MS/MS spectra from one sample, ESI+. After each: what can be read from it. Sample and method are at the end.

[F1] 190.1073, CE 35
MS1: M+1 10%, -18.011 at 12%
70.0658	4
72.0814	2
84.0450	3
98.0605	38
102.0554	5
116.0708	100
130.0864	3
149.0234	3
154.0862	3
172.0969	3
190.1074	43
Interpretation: Ion formula C8H16NO4+; adduct and structure open. Class: Carboxylic acids and derivatives. (p = 1.00). Retention time: 272 s.
Annotated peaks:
m/z 190.1074 precursor
m/z 116.0708 C5H10NO2+ loss of C3H6O2
m/z 102.0554 C4H8NO2+ loss of C4H8O2
m/z 98.0605 C5H8NO+ loss of C3H8O3
m/z 70.0658 C4H8N+

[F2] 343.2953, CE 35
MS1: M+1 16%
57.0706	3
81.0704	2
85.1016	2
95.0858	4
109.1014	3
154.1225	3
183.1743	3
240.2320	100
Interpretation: [M]+, C19H39N2O3, CCCCCCCCCCCC(=O)NCCC[N+](C)(C)CC(=O)O, Lauramidopropyl betaine [level 2] Chain isomers are possible. Retention time: 276 s.
Annotated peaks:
m/z 240.2320 C15H30NO+
m/z 109.1014 C8H13+
m/z 95.0858 C7H11+
m/z 85.1016 C6H13+
m/z 57.0706 C4H9+

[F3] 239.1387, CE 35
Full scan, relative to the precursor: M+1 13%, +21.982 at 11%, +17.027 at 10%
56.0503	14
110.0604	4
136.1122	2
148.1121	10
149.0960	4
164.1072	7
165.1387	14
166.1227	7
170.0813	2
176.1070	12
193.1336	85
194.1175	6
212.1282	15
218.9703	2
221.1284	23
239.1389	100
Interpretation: Ion formula C12H19N2O3+; adduct and structure open. (p = 0.98). Retention time: 267 s.
Annotated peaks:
m/z 239.1389 precursor
m/z 221.1284 C12H17N2O2+ loss of H2O
m/z 212.1282 C11H18NO3+ loss of HCN
m/z 194.1175 C11H16NO2+ loss of CH3NO
m/z 193.1336 C11H17N2O+ loss of CH2O2
m/z 176.1070 C11H14NO+ loss of CH5NO2
m/z 166.1227 C10H16NO+ loss of C2H3NO2
m/z 165.1387 C10H17N2+ loss of C2H2O3
m/z 164.1072 C10H14NO+ loss of C2H5NO2
m/z 149.0960 C10H13O+ loss of C2H6N2O2
m/z 148.1121 C10H14N+ loss of C2H5NO3
m/z 110.0604 C6H8NO+
m/z 56.0503 C3H6N+
Possible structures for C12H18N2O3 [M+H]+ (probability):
O=C(O)C1C2CNCC(C2)C2CCCC(=O)N21 (0.04)
2-amino-6-(2-formyl-5-methylpyrrol-1-yl)hexanoic acid, Cc1ccc(C=O)n1CCCCC(N)C(=O)O (in silico) (0.04)
O=C(O)C1CC2(CN1)CC1(CCCC1)NC2=O (0.03)
not listed (0.89)

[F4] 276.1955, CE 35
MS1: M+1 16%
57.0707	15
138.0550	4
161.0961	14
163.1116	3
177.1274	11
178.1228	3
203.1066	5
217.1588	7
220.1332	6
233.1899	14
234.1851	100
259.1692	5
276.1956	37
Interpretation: Ion formula C17H26NO2+; adduct and structure open. (p = 0.93). Retention time: 280 s.
Annotated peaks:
m/z 276.1956 precursor
m/z 259.1692 C17H23O2+ loss of NH3
m/z 234.1851 C15H24NO+ loss of C2H2O
m/z 233.1899 C16H25O+ loss of HNCO
m/z 220.1332 C13H18NO2+ loss of C4H8
m/z 217.1588 C15H21O+ loss of C2H5NO
m/z 203.1066 C13H15O2+ loss of C4H11N
m/z 177.1274 C12H17O+ loss of C5H9NO
m/z 161.0961 C11H13O+
m/z 57.0707 C4H9+
Possible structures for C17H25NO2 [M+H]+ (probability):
CC(C)(C)c1cc(C2CC(=O)N2)cc(C(C)(C)C)c1O (in silico) (0.10)
3-(3,5-ditert-butyl-2-hydroxyphenyl)prop-2-enamide, CC(C)(C)c1cc(C=CC(N)=O)c(O)c(C(C)(C)C)c1 (0.03)
not listed (0.87)

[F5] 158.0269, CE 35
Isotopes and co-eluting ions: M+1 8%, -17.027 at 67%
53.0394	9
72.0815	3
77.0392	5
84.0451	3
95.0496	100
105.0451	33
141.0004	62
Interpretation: Neutral formula C6H7NO2S ([M+H]+); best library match Benzenesulfonamide, SMILES N=S(=O)(O)c1ccccc1. Retention time: 269 s.
Annotated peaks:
m/z 141.0004 C6H5O2S+ loss of NH3
m/z 95.0496 C6H7O+ loss of HNOS
m/z 77.0392 C6H5+ phenyl
m/z 53.0394 C4H5+

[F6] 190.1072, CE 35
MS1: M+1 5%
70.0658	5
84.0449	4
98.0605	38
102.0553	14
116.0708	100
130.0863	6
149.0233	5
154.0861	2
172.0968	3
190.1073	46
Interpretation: Ion formula C8H16NO4+; adduct and structure open. Class: Carboxylic acids and derivatives. (p = 1.00). Retention time: 283 s.
Annotated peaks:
m/z 190.1073 precursor
m/z 130.0863 C6H12NO2+ loss of C2H4O2
m/z 116.0708 C5H10NO2+ loss of C3H6O2
m/z 102.0553 C4H8NO2+ loss of C4H8O2
m/z 98.0605 C5H8NO+ loss of C3H8O3
m/z 84.0449 C4H6NO+
m/z 70.0658 C4H8N+

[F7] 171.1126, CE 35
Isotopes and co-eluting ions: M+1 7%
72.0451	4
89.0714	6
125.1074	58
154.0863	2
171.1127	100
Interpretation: Likely formula C8H14N2O2 ([M+H]+, ion C8H15N2O2+). (p = 0.85). Retention time: 285 s.
Annotated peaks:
m/z 171.1127 precursor
m/z 125.1074 C7H13N2+ loss of CH2O2
m/z 89.0714 C3H9N2O+ loss of C5H6O
m/z 72.0451 C3H6NO+ loss of C5H9NO

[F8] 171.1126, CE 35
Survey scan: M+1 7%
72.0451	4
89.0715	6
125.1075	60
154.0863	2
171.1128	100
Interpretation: Ion formula C8H15N2O2+; adduct and structure open. (p = 1.00). Retention time: 274 s.
Annotated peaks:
m/z 171.1128 precursor
m/z 125.1075 C7H13N2+ loss of CH2O2
m/z 89.0715 C3H9N2O+ loss of C5H6O
m/z 72.0451 C3H6NO+ loss of C5H9NO

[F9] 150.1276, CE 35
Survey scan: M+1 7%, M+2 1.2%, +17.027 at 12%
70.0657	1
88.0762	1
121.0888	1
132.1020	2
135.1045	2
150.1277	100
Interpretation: Ion formula C10H16N+; adduct and structure open. (p = 0.92). Retention time: 270 s.
Annotated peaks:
m/z 150.1277 precursor
m/z 135.1045 C9H13N+•
m/z 121.0888 C8H11N+•
m/z 70.0657 C4H8N+ loss of C6H8

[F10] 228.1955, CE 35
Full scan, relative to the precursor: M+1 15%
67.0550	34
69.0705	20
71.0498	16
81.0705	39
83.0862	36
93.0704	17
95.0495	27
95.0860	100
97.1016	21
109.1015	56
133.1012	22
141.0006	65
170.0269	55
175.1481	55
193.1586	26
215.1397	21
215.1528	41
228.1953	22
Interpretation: Ion formula C13H26NO2+; adduct and structure open. (p = 1.00). Retention time: 289 s.
Annotated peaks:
m/z 228.1953 precursor
m/z 193.1586 C13H21O+ loss of H2O + NH3
m/z 175.1481 C13H19+ loss of 2 H2O + NH3
m/z 133.1012 C10H13+ loss of C3H13NO2
m/z 109.1015 C8H13+
m/z 97.1016 C7H13+
m/z 95.0860 C7H11+
m/z 95.0495 C6H7O+
m/z 93.0704 C7H9+
m/z 83.0862 C6H11+
m/z 81.0705 C6H9+
m/z 71.0498 C4H7O+
m/z 69.0705 C5H9+
m/z 67.0550 C5H7+

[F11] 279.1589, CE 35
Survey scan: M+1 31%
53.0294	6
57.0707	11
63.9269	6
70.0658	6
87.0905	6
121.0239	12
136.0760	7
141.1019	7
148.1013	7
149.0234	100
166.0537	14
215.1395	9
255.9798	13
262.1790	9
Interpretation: Ion formula C16H23O4+; adduct and structure open. (p = 0.99). Retention time: 268 s.
Annotated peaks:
m/z 149.0234 C8H5O3+
m/z 57.0707 C4H9+
Possible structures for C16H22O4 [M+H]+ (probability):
O=C1CCC2(CC1)OOC1(O2)C2CC3CC(C2)CC1C3 (0.36)
Dibutyl phthalate, CCCCOC(=O)c1ccccc1C(=O)OCCCC (0.29)
Diisobutyl phthalate, CC(C)COC(=O)c1ccccc1C(=O)OCC(C)C (0.07)
not listed (0.28)

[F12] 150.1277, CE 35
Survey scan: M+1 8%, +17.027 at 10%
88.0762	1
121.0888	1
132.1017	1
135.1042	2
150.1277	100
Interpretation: Ion formula C10H16N+; adduct and structure open. (p = 0.99). Retention time: 282 s.
Annotated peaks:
m/z 150.1277 precursor
m/z 135.1042 C9H13N+•
m/z 121.0888 C8H11N+•

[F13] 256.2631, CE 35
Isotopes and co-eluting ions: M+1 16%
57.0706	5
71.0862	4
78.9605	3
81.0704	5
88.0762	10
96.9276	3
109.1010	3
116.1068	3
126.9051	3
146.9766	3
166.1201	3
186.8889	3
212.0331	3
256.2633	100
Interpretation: Ion formula C16H34NO+; adduct and structure open. (p = 0.98). Retention time: 287 s.
Annotated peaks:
m/z 256.2633 precursor
m/z 116.1068 C6H14NO+
m/z 109.1010 C8H13+
m/z 88.0762 C4H10NO+
m/z 81.0704 C6H9+
m/z 71.0862 C5H11+
m/z 57.0706 C4H9+

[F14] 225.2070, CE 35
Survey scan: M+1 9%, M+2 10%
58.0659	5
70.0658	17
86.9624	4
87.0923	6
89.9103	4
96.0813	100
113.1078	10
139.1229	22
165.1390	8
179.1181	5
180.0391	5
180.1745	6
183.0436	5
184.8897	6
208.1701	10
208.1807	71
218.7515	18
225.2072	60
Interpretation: Likely formula C12H24N4 ([M+H]+, ion C12H25N4+). (p = 0.91). Retention time: 289 s.
Annotated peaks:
m/z 225.2072 precursor
m/z 208.1807 C12H22N3+ loss of NH3
m/z 165.1390 C10H17N2+ loss of C2H8N2
m/z 139.1229 C8H15N2+ loss of C4H10N2
m/z 113.1078 C6H13N2+
m/z 96.0813 C6H10N+
m/z 87.0923 C4H11N2+
m/z 70.0658 C4H8N+
m/z 58.0659 C3H8N+
Possible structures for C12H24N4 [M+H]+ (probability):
CC1CC2NC(C)NC3NC(C)CC(N1)C23 (0.14)
5,12-dimethyl-1,4,8,11-tetrazacyclotetradeca-4,11-diene, CC1=NCCNCCC(C)=NCCNCC1 (0.10)
CC1CC2NC(C)CC3NC(C)CC(N1)N32 (0.04)
not listed (0.72)

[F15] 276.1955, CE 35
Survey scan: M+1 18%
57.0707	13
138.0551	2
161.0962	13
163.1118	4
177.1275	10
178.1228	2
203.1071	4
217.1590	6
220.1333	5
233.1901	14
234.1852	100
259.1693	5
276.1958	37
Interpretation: Ion formula C17H26NO2+; adduct and structure open. (p = 0.93). Retention time: 268 s.
Annotated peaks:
m/z 276.1958 precursor
m/z 259.1693 C17H23O2+ loss of NH3
m/z 234.1852 C15H24NO+ loss of C2H2O
m/z 233.1901 C16H25O+ loss of HNCO
m/z 220.1333 C13H18NO2+ loss of C4H8
m/z 217.1590 C15H21O+ loss of C2H5NO
m/z 203.1071 C13H15O2+ loss of C4H11N
m/z 177.1275 C12H17O+ loss of C5H9NO
m/z 161.0962 C11H13O+
m/z 57.0707 C4H9+

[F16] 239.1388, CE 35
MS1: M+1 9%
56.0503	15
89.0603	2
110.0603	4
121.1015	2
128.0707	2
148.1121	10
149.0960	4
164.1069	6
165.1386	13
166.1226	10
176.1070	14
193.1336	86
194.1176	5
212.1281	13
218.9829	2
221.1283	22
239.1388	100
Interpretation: Ion formula C12H19N2O3+; adduct and structure open. Class: Carboxylic acids and derivatives. (p = 0.98). Retention time: 278 s.
Annotated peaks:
m/z 239.1388 precursor
m/z 221.1283 C12H17N2O2+ loss of H2O
m/z 212.1281 C11H18NO3+ loss of HCN
m/z 194.1176 C11H16NO2+ loss of CH3NO
m/z 193.1336 C11H17N2O+ loss of CH2O2
m/z 176.1070 C11H14NO+ loss of CH5NO2
m/z 166.1226 C10H16NO+ loss of C2H3NO2
m/z 165.1386 C10H17N2+ loss of C2H2O3
m/z 164.1069 C10H14NO+ loss of C2H5NO2
m/z 149.0960 C10H13O+ loss of C2H6N2O2
m/z 148.1121 C10H14N+ loss of C2H5NO3
m/z 110.0603 C6H8NO+
m/z 56.0503 C3H6N+
Possible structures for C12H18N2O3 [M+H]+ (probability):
O=C(O)C1C2CNCC(C2)C2CCCC(=O)N21 (0.04)
2-amino-6-(2-formyl-5-methylpyrrol-1-yl)hexanoic acid, Cc1ccc(C=O)n1CCCCC(N)C(=O)O (in silico) (0.04)
O=C(O)C1CC2(CN1)CC1(CCCC1)NC2=O (0.03)
not listed (0.89)

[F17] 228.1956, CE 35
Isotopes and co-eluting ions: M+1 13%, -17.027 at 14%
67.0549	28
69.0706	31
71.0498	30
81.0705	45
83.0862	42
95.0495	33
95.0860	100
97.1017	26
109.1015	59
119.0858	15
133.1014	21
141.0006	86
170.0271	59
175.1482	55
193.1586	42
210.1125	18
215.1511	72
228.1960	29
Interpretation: Ion formula C13H26NO2+; adduct and structure open. (p = 1.00). Retention time: 265 s.
Annotated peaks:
m/z 228.1960 precursor
m/z 193.1586 C13H21O+ loss of H2O + NH3
m/z 175.1482 C13H19+ loss of 2 H2O + NH3
m/z 133.1014 C10H13+ loss of C3H13NO2
m/z 119.0858 C9H11+
m/z 109.1015 C8H13+
m/z 97.1017 C7H13+
m/z 95.0860 C7H11+
m/z 95.0495 C6H7O+
m/z 83.0862 C6H11+
m/z 81.0705 C6H9+
m/z 71.0498 C4H7O+
m/z 69.0706 C5H9+
m/z 67.0549 C5H7+

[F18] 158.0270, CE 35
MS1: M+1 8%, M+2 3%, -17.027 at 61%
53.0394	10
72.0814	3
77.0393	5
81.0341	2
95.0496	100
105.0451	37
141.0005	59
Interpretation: Level 2: Benzenesulfonamide | C6H7NO2S | [M+H]+ | c1(S(=N)(=O)O)ccccc1. Retention time: 281 s.
Annotated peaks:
m/z 141.0005 C6H5O2S+ loss of NH3
m/z 95.0496 C6H7O+ loss of HNOS
m/z 81.0341 C5H5O+ loss of CH3NOS
m/z 77.0393 C6H5+ phenyl
m/z 53.0394 C4H5+

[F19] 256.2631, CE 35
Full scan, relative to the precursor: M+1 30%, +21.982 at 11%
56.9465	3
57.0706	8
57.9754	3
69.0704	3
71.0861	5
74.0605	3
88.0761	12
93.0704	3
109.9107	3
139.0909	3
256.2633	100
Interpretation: Likely formula C16H33NO ([M+H]+, ion C16H34NO+). (p = 0.96). Retention time: 264 s.
Annotated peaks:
m/z 256.2633 precursor
m/z 93.0704 C7H9+
m/z 88.0761 C4H10NO+
m/z 74.0605 C3H8NO+
m/z 71.0861 C5H11+
m/z 69.0704 C5H9+
m/z 57.0706 C4H9+
Possible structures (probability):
Palmitamide, CCCCCCCCCCCCCCCC(N)=O as [M+H]+ (0.18)
Lauryldiethanolamine, CCCCCCCCCCCCN(CCO)CCO as [M+H-H2O]+ (0.04)
4-Dodecylmorpholine, CCCCCCCCCCCCN1CCOCC1 as [M+H]+ (0.03)
not listed (0.75)

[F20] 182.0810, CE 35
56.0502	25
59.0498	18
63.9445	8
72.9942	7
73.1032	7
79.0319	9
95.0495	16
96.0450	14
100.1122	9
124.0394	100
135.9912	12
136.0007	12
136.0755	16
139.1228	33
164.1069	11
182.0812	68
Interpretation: Ion formula C9H12NO3+; adduct and structure open. (p = 0.96). Retention time: 279 s.
Annotated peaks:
m/z 182.0812 precursor
m/z 136.0755 C8H10NO+ loss of CH2O2
m/z 124.0394 C6H6NO2+ loss of C3H6O
m/z 96.0450 C5H6NO+ loss of C4H6O2
m/z 95.0495 C6H7O+ loss of C3H5NO2
m/z 59.0498 C3H7O+
m/z 56.0502 C3H6N+
Possible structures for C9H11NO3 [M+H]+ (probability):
3-hydroxypropyl pyridine-4-carboxylate, O=C(OCCCO)c1ccncc1 (0.25)
2-methoxyethyl pyridine-4-carboxylate, COCCOC(=O)c1ccncc1 (0.03)
not listed (0.72)

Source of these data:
MS platform: Q Exactive
Preparation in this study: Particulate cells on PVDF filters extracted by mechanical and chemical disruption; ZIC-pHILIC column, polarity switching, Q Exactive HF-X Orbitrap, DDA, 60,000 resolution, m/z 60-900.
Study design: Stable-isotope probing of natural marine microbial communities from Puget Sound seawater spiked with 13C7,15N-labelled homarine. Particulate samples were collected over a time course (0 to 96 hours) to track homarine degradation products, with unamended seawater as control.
Method: HILIC positive mode DDA
Latitude and longitude as deposited: 48.15 N, 123.01 W
Setting: Puget Sound seawater, 8 m depth, summer
Material: marine particulate matter on filter
Time: 96 hours
Dose: 90 nM
Treatment: 13C7,15N-labelled homarine
Dataset: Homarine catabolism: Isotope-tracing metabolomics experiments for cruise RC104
